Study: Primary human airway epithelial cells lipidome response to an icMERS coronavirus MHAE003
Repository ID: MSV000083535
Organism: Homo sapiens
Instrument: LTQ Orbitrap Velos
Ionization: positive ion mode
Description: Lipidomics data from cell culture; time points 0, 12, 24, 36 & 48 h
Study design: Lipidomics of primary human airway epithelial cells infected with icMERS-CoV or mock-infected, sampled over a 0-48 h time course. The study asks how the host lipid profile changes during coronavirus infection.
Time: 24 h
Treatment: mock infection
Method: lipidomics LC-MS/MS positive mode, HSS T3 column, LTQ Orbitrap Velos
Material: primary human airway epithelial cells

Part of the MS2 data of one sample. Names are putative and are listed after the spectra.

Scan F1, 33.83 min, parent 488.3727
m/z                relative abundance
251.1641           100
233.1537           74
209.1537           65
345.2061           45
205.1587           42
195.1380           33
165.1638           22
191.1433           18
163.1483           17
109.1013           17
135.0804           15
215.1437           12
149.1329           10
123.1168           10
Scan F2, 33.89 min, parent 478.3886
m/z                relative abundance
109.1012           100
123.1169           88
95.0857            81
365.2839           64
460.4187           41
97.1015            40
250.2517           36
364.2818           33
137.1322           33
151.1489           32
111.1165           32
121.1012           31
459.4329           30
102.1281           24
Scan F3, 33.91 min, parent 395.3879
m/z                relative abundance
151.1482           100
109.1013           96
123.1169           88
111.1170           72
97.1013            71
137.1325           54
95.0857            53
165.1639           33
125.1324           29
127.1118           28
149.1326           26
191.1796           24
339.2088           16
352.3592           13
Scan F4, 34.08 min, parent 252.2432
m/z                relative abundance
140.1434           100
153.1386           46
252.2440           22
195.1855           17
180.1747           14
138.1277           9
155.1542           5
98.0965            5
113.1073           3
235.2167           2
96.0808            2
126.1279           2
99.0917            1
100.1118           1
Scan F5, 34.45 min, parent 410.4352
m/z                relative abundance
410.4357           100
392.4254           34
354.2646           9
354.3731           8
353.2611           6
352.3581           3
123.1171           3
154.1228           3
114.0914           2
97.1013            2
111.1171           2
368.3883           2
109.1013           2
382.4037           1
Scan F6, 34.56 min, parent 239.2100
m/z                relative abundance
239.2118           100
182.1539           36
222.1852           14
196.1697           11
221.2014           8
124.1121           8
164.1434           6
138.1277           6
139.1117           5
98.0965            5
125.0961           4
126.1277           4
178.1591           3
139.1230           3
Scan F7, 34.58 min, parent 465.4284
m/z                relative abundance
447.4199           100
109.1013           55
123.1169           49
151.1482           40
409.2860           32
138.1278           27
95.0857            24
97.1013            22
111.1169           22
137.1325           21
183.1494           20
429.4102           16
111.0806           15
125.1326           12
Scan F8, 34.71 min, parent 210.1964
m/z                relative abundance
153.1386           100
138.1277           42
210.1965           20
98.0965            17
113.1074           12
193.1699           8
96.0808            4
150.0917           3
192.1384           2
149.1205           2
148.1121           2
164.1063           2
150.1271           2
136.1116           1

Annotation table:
F1 (488.3727): Ion formula C30H50NO4+; adduct and structure open. Estimated probability 0.99.
Fragment ions: 345.2061 C21H29O4+; 251.1641 C15H23O3+; 233.1537 C15H21O2+; 215.1437 C15H19O+; 209.1537 C13H21O2+; 205.1587 C14H21O+; 195.1380 C12H19O2+; 191.1433 C13H19O+; 165.1638 C12H21+; 163.1483 C12H19+; 149.1329 C11H17+; 135.0804 C9H11O+; 123.1168 C9H15+; 109.1013 C8H13+
F2 (478.3886): Ion formula C29H52NO4+; adduct and structure open.
Fragment ions: 365.2839 C26H37O+; 250.2517 C17H32N+; 151.1489 C11H19+; 137.1322 C10H17+; 123.1169 C9H15+; 121.1012 C9H13+; 111.1165 C8H15+; 109.1012 C8H13+; 102.1281 C6H16N+; 97.1015 C7H13+; 95.0857 C7H11+
F3 (395.3879): Likely formula C26H50O2 ([M+H]+, ion C26H51O2+). Estimated probability 0.81.
Fragment ions: 191.1796 C14H23+; 165.1639 C12H21+; 151.1482 C11H19+; 149.1326 C11H17+; 137.1325 C10H17+; 127.1118 C8H15O+; 125.1324 C9H17+; 123.1169 C9H15+; 111.1170 C8H15+; 109.1013 C8H13+; 97.1013 C7H13+; 95.0857 C7H11+
F4 (252.2432): Likely formula C15H29N3 ([M+H]+, ion C15H30N3+). Estimated probability 0.98.
Fragment ions: 252.2440 C15H30N3+ precursor; 195.1855 C12H23N2+ (C3H7N lost); 180.1747 C12H22N+ (C3H8N2 lost); 155.1542 C9H19N2+ (C6H11N lost); 153.1386 C9H17N2+ (C6H13N lost); 140.1434 C9H18N+; 138.1277 C9H16N+; 98.0965 C6H12N+
F5 (410.4352): Likely formula C27H55NO ([M+H]+, ion C27H56NO+). Estimated probability 0.86.
Fragment ions: 410.4357 C27H56NO+ precursor; 392.4254 C27H54N+ (H2O lost); 382.4037 C25H52NO+ (C2H4 lost); 368.3883 C24H50NO+ (C3H6 lost); 354.3731 C23H48NO+ (C4H8 lost); 352.3581 C23H46NO+ (C4H10 lost); 123.1171 C9H15+; 114.0914 C6H12NO+; 111.1171 C8H15+; 109.1013 C8H13+; 97.1013 C7H13+
F6 (239.2100): Ion formula C14H27N2O+; adduct and structure open.
Fragment ions: 239.2118 C14H27N2O+ precursor; 222.1852 C14H24NO+ (NH3 lost); 221.2014 C14H25N2+ (H2O lost); 196.1697 C12H22NO+ (C2H5N lost); 182.1539 C11H20NO+ (C3H7N lost); 178.1591 C12H20N+ (C2H7NO lost); 164.1434 C11H18N+ (C3H9NO lost); 139.1230 C8H15N2+; 139.1117 C9H15O+; 138.1277 C9H16N+; 126.1277 C8H16N+; 125.0961 C8H13O+; 124.1121 C8H14N+; 98.0965 C6H12N+
F7 (465.4284): Ion formula C30H57O3+; adduct and structure open. Estimated probability 0.97.
Fragment ions: 447.4199 C30H55O2+ (H2O lost); 429.4102 C30H53O+ (2 H2O lost); 151.1482 C11H19+; 137.1325 C10H17+; 125.1326 C9H17+; 123.1169 C9H15+; 111.1169 C8H15+; 111.0806 C7H11O+; 109.1013 C8H13+; 97.1013 C7H13+; 95.0857 C7H11+
F8 (210.1964): Likely formula C12H23N3 ([M+H]+, ion C12H24N3+).
Fragment ions: 210.1965 C12H24N3+ precursor; 193.1699 C12H21N2+ (NH3 lost); 153.1386 C9H17N2+ (C3H7N lost); 138.1277 C9H16N+ (C3H8N2 lost); 113.1074 C6H13N2+ (C6H11N lost); 98.0965 C6H12N+; 96.0808 C6H10N+
